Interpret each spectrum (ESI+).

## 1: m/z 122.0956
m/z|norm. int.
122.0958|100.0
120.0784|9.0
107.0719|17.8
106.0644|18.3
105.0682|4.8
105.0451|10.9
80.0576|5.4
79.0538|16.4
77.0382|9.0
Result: Likely formula C8H11N ([M+H]+, ion C8H12N+). Confidence 0.88. RT = 6.7 min.
Assigned peaks: 122.0958: precursor; 107.0719: C7H9N+•; 106.0644: C7H8N+ loss of CH4; 79.0538: C6H7+ loss of C2H5N; 77.0382: C6H5+ loss of C2H7N
Possible structures for C8H11N [M+H]+ (probability): 2,4,6-Trimethylpyridine, Cc1cc(C)nc(C)c1, p=21%; 3,5-Xylidine, Cc1cc(C)cc(N)c1, p=4%; 2,3-Xylidine, Cc1cccc(N)c1C, p=3%; 2,4-Dimethylaniline, Cc1ccc(N)c(C)c1, p=3%; other, p=69%

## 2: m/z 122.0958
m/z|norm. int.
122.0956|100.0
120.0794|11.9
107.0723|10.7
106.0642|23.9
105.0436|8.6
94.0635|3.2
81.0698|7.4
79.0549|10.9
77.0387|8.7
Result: The ion is C8H12N+. Confidence 0.92. RT = 6.6 min.
Assigned peaks: 122.0956: precursor; 107.0723: C7H9N+•; 106.0642: C7H8N+ loss of CH4; 81.0698: C6H9+ loss of C2H3N; 79.0549: C6H7+ loss of C2H5N; 77.0387: C6H5+ loss of C2H7N

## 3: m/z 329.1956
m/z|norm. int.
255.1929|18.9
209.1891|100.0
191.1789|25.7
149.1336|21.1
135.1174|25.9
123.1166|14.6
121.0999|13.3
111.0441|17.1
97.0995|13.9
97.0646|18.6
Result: [M+H]+ of C17H28O6: CCCCCCCCCCC(C(=O)O)C1(C(=O)O)CCC(=O)O1, or an isomer much like it. Confidence 0.90. RT = 4.6 min.
Assigned peaks: 209.1891: C14H25O+; 191.1789: C14H23+; 135.1174: C10H15+; 123.1166: C9H15+; 121.0999: C9H13+; 111.0441: C6H7O2+; 97.0646: C6H9O+
Possible structures for C17H28O6 [M+H]+ (probability): CCCCCCCCCCC(C(=O)O)C1(C(=O)O)CCC(=O)O1, p=90%; other, p=10%

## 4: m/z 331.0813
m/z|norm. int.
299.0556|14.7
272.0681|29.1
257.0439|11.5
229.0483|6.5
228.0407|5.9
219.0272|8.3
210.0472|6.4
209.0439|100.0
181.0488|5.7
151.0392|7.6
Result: The ion is C17H15O7+. Confidence 1.00. RT = 3.8 min.
Assigned peaks: 299.0556: C16H11O6+ loss of CH4O; 272.0681: C15H12O5+•; 257.0439: C14H9O5+ loss of C3H6O2; 229.0483: C13H9O4+; 219.0272: C11H7O5+; 209.0439: C10H9O5+; 181.0488: C9H9O4+; 151.0392: C8H7O3+

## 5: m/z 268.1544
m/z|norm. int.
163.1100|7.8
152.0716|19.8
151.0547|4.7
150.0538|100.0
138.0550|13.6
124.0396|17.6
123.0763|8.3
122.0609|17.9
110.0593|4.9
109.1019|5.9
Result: The ion is C14H22NO4+. Confidence 1.00. RT = 3.7 min.
Assigned peaks: 150.0538: C8H8NO2+; 138.0550: C7H8NO2+; 124.0396: C6H6NO2+; 122.0609: C7H8NO+; 110.0593: C6H8NO+; 109.1019: C8H13+

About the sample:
Organism or sample type: Myrmecridium schulzeri
Mass spectrometer: impact HD
Preparation in this study: Fungi grown on Cheerios-based solid medium, extracted, and analysed by LC-MS/MS on a Bruker impact HD QTOF.
Study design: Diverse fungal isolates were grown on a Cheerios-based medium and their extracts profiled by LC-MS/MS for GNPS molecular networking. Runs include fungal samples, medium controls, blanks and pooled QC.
Sample: material: fungal culture extract; medium: Cheerios-based medium
Dataset: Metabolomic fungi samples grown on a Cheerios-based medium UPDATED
